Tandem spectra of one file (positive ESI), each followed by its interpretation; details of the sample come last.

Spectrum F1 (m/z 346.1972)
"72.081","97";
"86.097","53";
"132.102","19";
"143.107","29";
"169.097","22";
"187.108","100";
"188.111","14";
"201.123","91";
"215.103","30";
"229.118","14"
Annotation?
C15H28N3O6+; most likely C15H27N3O6 as [M+H]+. No structure assigned. Class: Polypeptides. Confidence 0.97. Retention 2.3 min.
Fragment ions: 229.118 = C10H17N2O4+; 215.103 = C9H15N2O4+; 201.123 = C9H17N2O3+; 187.108 = C8H15N2O3+; 169.097 = C8H13N2O2+; 143.107 = C8H15O2+; 132.102 = C6H14NO2+; 86.097 = C5H12N+; 72.081 = C4H10N+
Structure candidates for C15H27N3O6 [M+H]+, most likely first: Val-Asp-Ile, CCC(C)C(NC(=O)C(CC(=O)O)NC(=O)C(N)C(C)C)C(=O)O (0.09); Val-Asp-Leu, CC(C)CC(NC(=O)C(CC(=O)O)NC(=O)C(N)C(C)C)C(=O)O (0.07); not listed (0.84)

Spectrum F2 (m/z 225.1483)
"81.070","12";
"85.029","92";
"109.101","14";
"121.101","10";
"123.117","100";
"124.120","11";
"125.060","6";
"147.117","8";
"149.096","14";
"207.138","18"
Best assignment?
Composition C13H21O3+; not identified further. Confidence 1.00. Retention 2.3 min.
Fragment ions: 207.138 = C13H19O2+ (loss of H2O); 149.096 = C10H13O+ (loss of C3H8O2); 147.117 = C11H15+ (loss of C2H6O3); 125.060 = C7H9O2+; 123.117 = C9H15+; 121.101 = C9H13+; 109.101 = C8H13+; 85.029 = C4H5O2+; 81.070 = C6H9+

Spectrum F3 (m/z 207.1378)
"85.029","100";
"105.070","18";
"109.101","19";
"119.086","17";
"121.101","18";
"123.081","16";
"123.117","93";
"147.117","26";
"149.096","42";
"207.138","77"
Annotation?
Composition C13H19O2+; not identified further. Confidence 1.00. Retention 2.3 min.
Fragment ions: 207.138 = precursor; 149.096 = C10H13O+ (loss of C3H6O); 147.117 = C11H15+ (loss of C2H4O2); 123.117 = C9H15+ (loss of C4H4O2); 123.081 = C8H11O+ (loss of C5H8O); 121.101 = C9H13+ (loss of C4H6O2); 119.086 = C9H11+ (loss of C4H8O2); 109.101 = C8H13+ (loss of C5H6O2); 105.070 = C8H9+; 85.029 = C4H5O2+

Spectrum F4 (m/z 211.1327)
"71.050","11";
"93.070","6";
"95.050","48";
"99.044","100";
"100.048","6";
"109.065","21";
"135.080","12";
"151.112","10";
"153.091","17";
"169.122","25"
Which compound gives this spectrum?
Composition C12H19O3+; not identified further. Confidence 1.00. Retention 2.3 min.
Fragment ions: 169.122 = C10H17O2+ (loss of C2H2O); 153.091 = C9H13O2+ (loss of C3H6O); 151.112 = C10H15O+ (loss of C2H4O2); 135.080 = C9H11O+ (loss of C3H8O2); 109.065 = C7H9O+; 99.044 = C5H7O2+; 95.050 = C6H7O+; 93.070 = C7H9+; 71.050 = C4H7O+

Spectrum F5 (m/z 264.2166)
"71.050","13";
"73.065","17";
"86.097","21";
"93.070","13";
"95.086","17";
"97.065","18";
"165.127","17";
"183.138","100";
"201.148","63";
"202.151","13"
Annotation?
Composition C13H30NO4+; not identified further. Confidence 0.91. Retention 2.3 min.
Fragment ions: 201.148 = C11H21O3+ (loss of C2H9NO); 183.138 = C11H19O2+ (loss of C2H11NO2); 165.127 = C11H17O+ (loss of C2H13NO3); 97.065 = C6H9O+; 95.086 = C7H11+; 93.070 = C7H9+; 73.065 = C4H9O+; 71.050 = C4H7O+

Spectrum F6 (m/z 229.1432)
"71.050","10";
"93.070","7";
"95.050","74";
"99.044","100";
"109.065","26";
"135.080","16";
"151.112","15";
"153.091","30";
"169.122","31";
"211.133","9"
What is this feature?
C12H21O4+; most likely C12H20O4 as [M+H]+. No structure assigned. Confidence 0.96. Retention 2.3 min.
Fragment ions: 211.133 = C12H19O3+ (loss of H2O); 169.122 = C10H17O2+ (loss of C2H4O2); 153.091 = C9H13O2+ (loss of C3H8O2); 151.112 = C10H15O+ (loss of C2H6O3); 135.080 = C9H11O+ (loss of C3H10O3); 109.065 = C7H9O+; 99.044 = C5H7O2+; 95.050 = C6H7O+; 93.070 = C7H9+; 71.050 = C4H7O+

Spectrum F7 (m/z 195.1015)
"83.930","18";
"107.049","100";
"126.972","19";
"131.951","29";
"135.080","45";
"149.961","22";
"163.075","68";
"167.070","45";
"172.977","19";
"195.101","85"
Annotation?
Composition C11H15O3+; not identified further. Confidence 0.99. Retention 2.3 min.
Fragment ions: 195.101 = precursor; 167.070 = C9H11O3+ (loss of C2H4); 163.075 = C10H11O2+ (loss of CH4O); 135.080 = C9H11O+ (loss of C2H4O2); 107.049 = C7H7O+ (loss of C4H8O2)
Structure candidates for C11H14O3 [M+H]+, most likely first: COC(=O)C1=CC(=O)C2CCCCC12 (0.15); COC(=O)C1=CC2CCC1(C)C(=O)C2 (0.05); not listed (0.80)

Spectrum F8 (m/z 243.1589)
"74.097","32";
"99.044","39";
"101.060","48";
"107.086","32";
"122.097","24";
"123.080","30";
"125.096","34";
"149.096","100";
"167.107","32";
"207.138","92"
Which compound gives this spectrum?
C13H23O4+; most likely C13H22O4 as [M+H]+. No structure assigned. Confidence 0.90. Retention 2.4 min.
Fragment ions: 207.138 = C13H19O2+ (loss of 2 H2O); 167.107 = C10H15O2+ (loss of C3H8O2); 149.096 = C10H13O+ (loss of C3H10O3); 125.096 = C8H13O+; 123.080 = C8H11O+; 107.086 = C8H11+; 101.060 = C5H9O2+; 99.044 = C5H7O2+

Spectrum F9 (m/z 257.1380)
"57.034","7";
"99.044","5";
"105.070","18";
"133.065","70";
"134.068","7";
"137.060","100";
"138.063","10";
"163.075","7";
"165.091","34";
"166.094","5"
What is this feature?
C13H21O5+; most likely C13H20O5 as [M+H]+. No structure assigned. Confidence 0.98. Retention 2.4 min.
Fragment ions: 165.091 = C10H13O2+ (loss of C3H8O3); 163.075 = C10H11O2+ (loss of C3H10O3); 137.060 = C8H9O2+; 133.065 = C9H9O+; 105.070 = C8H9+; 99.044 = C5H7O2+; 57.034 = C3H5O+
Structure candidates for C13H20O5 [M+H]+, most likely first: 2-[4-(3-Hydroxypropyl)-2-methoxyphenoxy]-1,3-propanediol, COc1cc(CCCO)ccc1OC(CO)CO (0.18); not listed (0.82)

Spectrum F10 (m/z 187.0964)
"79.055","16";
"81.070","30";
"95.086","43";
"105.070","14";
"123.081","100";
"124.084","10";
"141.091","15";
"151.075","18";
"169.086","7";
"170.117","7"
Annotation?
Composition C9H15O4+; not identified further. Confidence 1.00. Retention 2.4 min.
Fragment ions: 169.086 = C9H13O3+ (loss of H2O); 151.075 = C9H11O2+ (loss of 2 H2O); 141.091 = C8H13O2+ (loss of CH2O2); 123.081 = C8H11O+ (loss of CH2O2 + H2O); 105.070 = C8H9+ (loss of CH6O4); 95.086 = C7H11+ (loss of C2H4O4); 81.070 = C6H9+; 79.055 = C6H7+

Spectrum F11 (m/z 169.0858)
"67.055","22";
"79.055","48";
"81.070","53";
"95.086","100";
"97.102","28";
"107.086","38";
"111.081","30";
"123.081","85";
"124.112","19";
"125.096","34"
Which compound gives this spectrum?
Composition C9H13O3+; not identified further. Confidence 1.00. Retention 2.4 min.
Fragment ions: 125.096 = C8H13O+ (loss of CO2); 123.081 = C8H11O+ (loss of CH2O2); 111.081 = C7H11O+ (loss of C2H2O2); 107.086 = C8H11+ (loss of CH2O3); 97.102 = C7H13+ (loss of C2O3); 95.086 = C7H11+ (loss of C2H2O3); 81.070 = C6H9+ (loss of C3H4O3); 79.055 = C6H7+ (loss of C3H6O3); 67.055 = C5H7+

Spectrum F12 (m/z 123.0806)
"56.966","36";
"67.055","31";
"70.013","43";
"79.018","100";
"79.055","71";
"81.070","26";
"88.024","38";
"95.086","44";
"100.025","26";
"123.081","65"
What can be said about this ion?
C8H11O+; most likely C8H10O as [M+H]+. No structure assigned. Confidence 0.93. Retention 2.4 min.
Fragment ions: 123.081 = precursor; 95.086 = C7H11+ (loss of CO); 81.070 = C6H9+ (loss of C2H2O); 79.055 = C6H7+ (loss of C2H4O); 79.018 = C5H3O+ (loss of C3H8); 67.055 = C5H7+ (loss of C3H4O)

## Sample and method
Organism: Homo sapiens
MS platform: Q Exactive
Study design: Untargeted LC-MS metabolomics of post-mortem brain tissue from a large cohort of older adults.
This injection: material: brain tissue
Dataset: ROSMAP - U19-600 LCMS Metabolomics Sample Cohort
